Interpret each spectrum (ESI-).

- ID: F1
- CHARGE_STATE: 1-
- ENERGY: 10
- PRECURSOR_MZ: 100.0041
56.014|8.3 [C2H2NO-] 72.993|8.1 [C2HO3-] 100.004|100.0 [precursor]
Annotation: C3H2NO3-; most likely C3H3NO3 as [M-H]-. No structure assigned. Estimated probability 0.92.
Structure candidates for C3H3NO3 [M-H]-, most likely first: 2-imino-3-oxopropanoic acid, N=C(C=O)C(=O)O 0.06; 3-oxoaziridine-2-carboxylic acid, O=C(O)C1NC1=O 0.05; 3-aminooxirene-2-carboxylic acid, NC1=C(C(=O)O)O1 0.03; not listed 0.86

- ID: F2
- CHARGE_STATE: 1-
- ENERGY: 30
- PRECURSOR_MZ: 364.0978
93.034|40.2 [C6H5O-] 114.038|16.1 [C5H8NS-] 120.045|7.3 [C7H6NO-]
132.021|10.4 133.029|46.5 [C8H5O2-] 148.040|7.9 [C8H6NO2-]
149.023|24.2 152.082|15.4 [C7H10N3O-] 180.077|13.4 [C8H10N3O2-]
192.077|39.8 [C9H10N3O2-] 200.059|21.4 205.061|11.1 [C10H9N2O3-]
216.054|5.8 231.065|8.6 243.113|43.4 [C14H15N2O2-]
249.034|19.2 [C11H9N2O3S-] 286.119|100.0 [C15H16N3O3-] 287.123|6.7
Annotation: C16H18N3O5S-; most likely C16H19N3O5S as [M-H]-. No structure assigned. Estimated probability 0.97.
Structure candidates for C16H19N3O5S [M-H]-, most likely first: Amoxicillin, CC1(C)SC2C(NC(=O)C(N)c3ccc(O)cc3)C(=O)N2C1C(=O)O 0.29; amoxicillin diketopiperazine, CC1(C)SC(C2NC(=O)C(c3ccc(O)cc3)NC2=O)NC1C(=O)O 0.20; not listed 0.51

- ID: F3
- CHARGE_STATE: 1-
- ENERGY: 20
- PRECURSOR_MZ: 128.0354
82.029|0.9 [C4H4NO-] 84.045|1.2 [C4H6NO-] 128.035|100.0 [precursor]
Annotation: The ion is C5H6NO3-. Estimated probability 1.00.

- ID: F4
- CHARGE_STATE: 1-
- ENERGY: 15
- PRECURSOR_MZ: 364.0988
114.038|2.1 192.078|17.8 [C9H10N3O2-] 243.114|8.2 [C14H15N2O2-]
249.034|19.3 [C11H9N2O3S-] 286.120|100.0 [C15H16N3O3-] 290.078|2.7
330.110|16.5 [C16H16N3O5-] 364.098|13.8 [precursor]
Annotation: C16H18N3O5S-; most likely C16H19N3O5S as [M-H]-. No structure assigned. Estimated probability 0.98.
Structure candidates for C16H19N3O5S [M-H]-, most likely first: Amoxicillin, CC1(C)SC2C(NC(=O)C(N)c3ccc(O)cc3)C(=O)N2C1C(=O)O 0.29; amoxicillin diketopiperazine, CC1(C)SC(C2NC(=O)C(c3ccc(O)cc3)NC2=O)NC1C(=O)O 0.20; not listed 0.51

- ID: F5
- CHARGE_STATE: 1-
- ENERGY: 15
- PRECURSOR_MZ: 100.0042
56.014|19.1 [C2H2NO-] 72.993|20.1 [C2HO3-] 100.004|100.0 [precursor]
Annotation: C3H2NO3-; most likely C3H3NO3 as [M-H]-. No structure assigned. Estimated probability 0.92.
Structure candidates for C3H3NO3 [M-H]-, most likely first: 2-imino-3-oxopropanoic acid, N=C(C=O)C(=O)O 0.06; 3-oxoaziridine-2-carboxylic acid, O=C(O)C1NC1=O 0.05; 3-aminooxirene-2-carboxylic acid, NC1=C(C(=O)O)O1 0.03; not listed 0.86

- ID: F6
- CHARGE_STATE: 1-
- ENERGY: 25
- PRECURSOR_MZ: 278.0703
90.985|0.7 [C2H3O2S-] 106.980|0.7 [C2H3O3S-] 121.029|0.6
124.007|16.5 [C2H6NO3S-] 127.112|1.0 [C8H15O-] 134.037|1.8 [C8H6O2-•]
147.084|0.6 165.055|0.6 260.060|1.5 [C10H14NO5S-]
278.070|100.0 [precursor]
Annotation: C10H16NO6S-; most likely C10H17NO6S as [M-H]-. No structure assigned. Estimated probability 0.95.

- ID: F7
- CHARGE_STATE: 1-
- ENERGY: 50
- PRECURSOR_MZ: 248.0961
57.034|3.0 58.995|3.4 68.995|2.1
78.958|3.0 79.957|3.7 84.045|5.4 [C4H6NO-]
92.919|2.4 93.034|2.7 117.037|6.7 [C5H9OS-]
119.053|100.0 [C5H11OS-] 120.056|4.6 123.045|5.7 [C7H7O2-]
124.048|2.3 126.904|3.4 152.917|16.1
Annotation: C10H18NO4S-; most likely C10H19NO4S as [M-H]-. No structure assigned. Likely class: Carboxylic acids and derivatives. Estimated probability 0.92.
Structure candidates for C10H19NO4S [M-H]-, most likely first: N-acetylfelinine*, CC(=O)NC(CSC(C)(C)CCO)C(=O)O 0.18; 2-acetamido-3-(5-hydroxypentylsulfanyl)propanoic acid, CC(=O)NC(CSCCCCCO)C(=O)O (in silico) 0.07; not listed 0.75

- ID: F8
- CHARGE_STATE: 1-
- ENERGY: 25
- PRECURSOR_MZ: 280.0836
72.993|5.7 [C2HO3-] 96.009|7.0 [C4H2NO2-] 99.009|10.5 [C4H3O3-]
109.017|100.0 [C5H3NO2-•] 118.030|10.7 [C7H4NO-] 118.066|8.9 [C8H8N-]
146.046|9.3 [C5H8NO4-] 146.061|6.5 [C9H8NO-] 147.045|9.0 [C9H7O2-]
164.072|56.3 [C9H10NO2-] 174.092|12.0 [C11H12NO-] 176.072|6.6 [C10H10NO2-]
200.072|16.6 [C12H10NO2-] 206.082|5.7 [C11H12NO3-] 218.083|6.1 [C12H12NO3-]
244.062|63.9 [C13H10NO4-] 261.994|5.7 268.030|9.3
Annotation: C13H14NO6-; most likely C13H15NO6 as [M-H]-. No structure assigned. Likely class: Carboxylic acids and derivatives. Estimated probability 0.96.
Structure candidates for C13H15NO6 [M-H]-, most likely first: O=C(O)CC(O)C(=O)NC(Cc1ccccc1)C(=O)O (in silico) 0.12; O=C(CC(O)C(=O)O)NC(Cc1ccccc1)C(=O)O (in silico) 0.07; not listed 0.81

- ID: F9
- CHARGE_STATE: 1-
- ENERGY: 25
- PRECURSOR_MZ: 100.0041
56.014|55.7 [C2H2NO-] 72.993|73.5 [C2HO3-] 100.004|100.0 [precursor]
Annotation: C3H2NO3-; most likely C3H3NO3 as [M-H]-. No structure assigned. Estimated probability 0.92.
Structure candidates for C3H3NO3 [M-H]-, most likely first: 2-imino-3-oxopropanoic acid, N=C(C=O)C(=O)O 0.06; 3-oxoaziridine-2-carboxylic acid, O=C(O)C1NC1=O 0.05; 3-aminooxirene-2-carboxylic acid, NC1=C(C(=O)O)O1 0.03; not listed 0.86

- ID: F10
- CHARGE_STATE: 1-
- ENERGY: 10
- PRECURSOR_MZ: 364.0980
158.028|2.8 192.078|15.5 [C9H10N3O2-] 243.114|5.3 [C14H15N2O2-]
249.034|33.7 [C11H9N2O3S-] 250.037|2.3 286.120|97.0 [C15H16N3O3-]
287.123|8.7 290.079|3.8 330.110|37.0 [C16H16N3O5-]
331.113|3.6 364.098|100.0 [precursor]
Annotation: C16H18N3O5S-; most likely C16H19N3O5S as [M-H]-. No structure assigned. Estimated probability 0.96.
Structure candidates for C16H19N3O5S [M-H]-, most likely first: Amoxicillin, CC1(C)SC2C(NC(=O)C(N)c3ccc(O)cc3)C(=O)N2C1C(=O)O 0.29; amoxicillin diketopiperazine, CC1(C)SC(C2NC(=O)C(c3ccc(O)cc3)NC2=O)NC1C(=O)O 0.20; not listed 0.51

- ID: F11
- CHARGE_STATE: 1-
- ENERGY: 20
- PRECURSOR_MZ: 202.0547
73.012|100.0 [C3H5S-]
Annotation: C8H12NO3S-; most likely C8H13NO3S as [M-H]-. No structure assigned. Estimated probability 0.93.
Structure candidates for C8H13NO3S [M-H]-, most likely first: N-acetyl-S-allylcysteine, C=CCSCC(NC(C)=O)C(=O)O 0.18; 3-formyl-2,2,5-trimethyl-1,3-thiazolidine-4-carboxylic acid, CC1SC(C)(C)N(C=O)C1C(=O)O 0.10; 2-acetamido-3-prop-1-enylsulfanylpropanoic acid, CC=CSCC(NC(C)=O)C(=O)O 0.04; not listed 0.68

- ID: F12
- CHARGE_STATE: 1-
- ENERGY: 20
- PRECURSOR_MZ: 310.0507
134.061|6.1 [C8H8NO-] 198.023|100.0 [C8H8NO3S-] 199.026|3.8
310.051|8.2 [precursor]
Annotation: C12H12N3O5S-; most likely C12H13N3O5S as [M-H]-. No structure assigned. Likely class: Benzene and substituted derivatives. Estimated probability 0.98.
Structure candidates for C12H13N3O5S [M-H]-, most likely first: N4-acetyl-5-hydroxysulfamethoxazole*, CC(=O)Nc1ccc(S(=O)(=O)Nc2cc(CO)on2)cc1 0.49; N-[4-(3,5-dioxopiperazin-1-yl)sulfonylphenyl]acetamide, CC(=O)Nc1ccc(S(=O)(=O)N2CC(=O)NC(=O)C2)cc1 0.19; COc1cc(NS(=O)(=O)c2ccc(NC(C)=O)cc2)no1 (in silico) 0.03; not listed 0.29

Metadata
Study organism: Homo sapiens
Title: Recurrent unidentified spectra of human urine (consensus spectra)
